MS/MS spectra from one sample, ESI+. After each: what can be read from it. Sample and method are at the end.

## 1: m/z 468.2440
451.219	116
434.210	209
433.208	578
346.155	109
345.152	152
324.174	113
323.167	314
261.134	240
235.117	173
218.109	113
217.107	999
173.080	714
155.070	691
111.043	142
C20H38NO11+; most likely C20H34O11 as [M+NH4]+. No structure assigned. Elutes at 4.5 min.
Fragment ions: 111.043 C6H7O2+; 155.070 C8H11O3+; 173.080 C8H13O4+; 217.107 C10H17O5+; 235.117 C10H19O6+; 261.134 C12H21O6+; 433.208 C20H33O10+; 451.219 C20H35O11+
Ranked candidates for C20H34O11 [M+NH4]+: O=C(O)CCCCC(=O)OCCOCCOCCOCCOC(=O)CCCCC(=O)O (0.07); O=C(CCCCC(=O)OCCOCCOC(=O)CCCCC(=O)OCCO)OCCO (in silico) (0.05); not listed (0.88)

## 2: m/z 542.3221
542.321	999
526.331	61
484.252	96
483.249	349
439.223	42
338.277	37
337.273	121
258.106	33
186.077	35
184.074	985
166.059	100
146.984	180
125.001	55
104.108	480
The ion is C26H50NNaO7P+. Likely class: Glycerophospholipids. Elutes at 7.4 min.
Fragment ions: 104.108 C5H14NO+; 439.223 C21H37NaO6P+; 483.249 C23H41NaO7P+; 542.321 C26H50NNaO7P+ precursor

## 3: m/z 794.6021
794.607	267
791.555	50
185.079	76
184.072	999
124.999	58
C46H85NO7P+; most likely C46H84NO7P as [M+H]+. No structure assigned. Likely class: Glycerophospholipids. Elutes at 8.3 min.

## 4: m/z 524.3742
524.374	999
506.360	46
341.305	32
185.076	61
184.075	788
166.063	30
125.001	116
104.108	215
The ion is C26H55NO7P+. Likely class: Glycerophospholipids. Elutes at 8.4 min.
Fragment ions: 104.108 C5H14NO+; 341.305 C21H41O3+; 506.360 C26H53NO6P+; 524.374 C26H55NO7P+ precursor

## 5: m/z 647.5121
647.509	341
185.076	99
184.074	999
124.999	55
C35H72N2O6P+; most likely C35H71N2O6P as [M+H]+. No structure assigned. Likely class: Sphingolipids. Elutes at 10.1 min.

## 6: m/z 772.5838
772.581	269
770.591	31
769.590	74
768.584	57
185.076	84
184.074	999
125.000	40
C43H83NO8P+; most likely C43H82NO8P as [M+H]+. No structure assigned. Elutes at 10.4 min.

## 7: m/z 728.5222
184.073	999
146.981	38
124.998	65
Lipid PC 32:3 (C40H74NO8P, [M+H]+); chains and positions are not fixed. Elutes at 10.8 min.

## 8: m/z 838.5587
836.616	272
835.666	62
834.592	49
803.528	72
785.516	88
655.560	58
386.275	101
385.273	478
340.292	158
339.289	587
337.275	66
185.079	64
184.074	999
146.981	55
The ion is C46H81NO10P+. Likely class: Glycerophospholipids. Elutes at 11.8 min.
Fragment ions: 337.275 C21H37O3+; 339.289 C21H39O3+; 785.516 C46H74O8P+; 803.528 C46H76O9P+

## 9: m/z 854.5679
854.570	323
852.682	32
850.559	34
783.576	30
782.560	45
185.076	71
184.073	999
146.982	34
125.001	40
Lipid PC 42:10 (C50H80NO8P, [M+H]+); chains and positions are not fixed. Elutes at 12.0 min.

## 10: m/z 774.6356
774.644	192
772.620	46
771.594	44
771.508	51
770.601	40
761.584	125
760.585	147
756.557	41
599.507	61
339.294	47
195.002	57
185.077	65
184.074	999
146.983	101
C44H89NO7P+; most likely C44H88NO7P as [M+H]+. No structure assigned. Likely class: Glycerophospholipids. Elutes at 12.1 min.

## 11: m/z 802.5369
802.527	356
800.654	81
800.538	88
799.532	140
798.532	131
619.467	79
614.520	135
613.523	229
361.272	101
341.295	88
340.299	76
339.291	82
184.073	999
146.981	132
Lipid PC 38:8 (C46H76NO8P, [M+H]+); chains and positions are not fixed. Elutes at 12.3 min.
Fragment ions: 339.291 C21H39O3+; 340.299 C24H38N+; 361.272 C23H37O3+; 613.523 C40H69O4+

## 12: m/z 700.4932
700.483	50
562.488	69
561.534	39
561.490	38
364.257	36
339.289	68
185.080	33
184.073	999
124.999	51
[M+H]+ of PC 30:3, C38H70NO8P (rule-based lipid annotation). Elutes at 12.9 min.
Fragment ions: 339.289 C21H39O3+

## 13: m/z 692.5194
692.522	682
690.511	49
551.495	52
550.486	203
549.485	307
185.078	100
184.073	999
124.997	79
The ion is C37H75NO8P+. Likely class: Glycerophospholipids. Elutes at 13.6 min.
Fragment ions: 550.486 C34H64NO4+; 692.522 C37H75NO8P+ precursor

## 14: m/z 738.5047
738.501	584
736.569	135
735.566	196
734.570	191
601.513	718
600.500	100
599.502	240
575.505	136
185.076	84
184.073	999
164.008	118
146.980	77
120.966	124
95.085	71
The ion is C39H74NNaO8P+. Likely class: Glycerophospholipids. Another ion of the same compound would help confirm this. Elutes at 14.0 min.
Fragment ions: 95.085 C7H11+; 164.008 C2H8NNaO4P+; 599.502 C37H68NaO4+; 738.501 C39H74NNaO8P+ precursor

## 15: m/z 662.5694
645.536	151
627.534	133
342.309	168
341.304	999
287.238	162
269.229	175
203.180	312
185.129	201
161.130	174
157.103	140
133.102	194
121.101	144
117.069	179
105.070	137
diacylglycerol; DG 18:0_20:4; C41H72O5; [M+NH4]+. Elutes at 16.7 min.
Fragment ions: 105.070 C8H9+; 117.069 C9H9+; 121.101 C9H13+; 133.102 C10H13+; 203.180 C15H23+; 269.229 C20H29+; 287.238 C20H31O+; 341.304 C21H41O3+; 627.534 C41H71O4+

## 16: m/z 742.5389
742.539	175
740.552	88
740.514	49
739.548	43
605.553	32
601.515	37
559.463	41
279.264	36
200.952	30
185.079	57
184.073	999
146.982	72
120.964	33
The ion is C39H78NNaO8P+. Likely class: Glycerophospholipids. Another ion of the same compound would help confirm this. Elutes at 17.0 min.

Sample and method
Species: Homo sapiens
MS platform: maXis
Study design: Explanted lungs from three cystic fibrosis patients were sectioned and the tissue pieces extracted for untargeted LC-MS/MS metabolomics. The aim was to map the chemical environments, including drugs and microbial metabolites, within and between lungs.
Run details: material: lung tissue; extract: ethyl acetate:methanol:water 2:2:1; clinical group: cystic fibrosis
Dataset: Cystic Fibrosis Human lung tissue
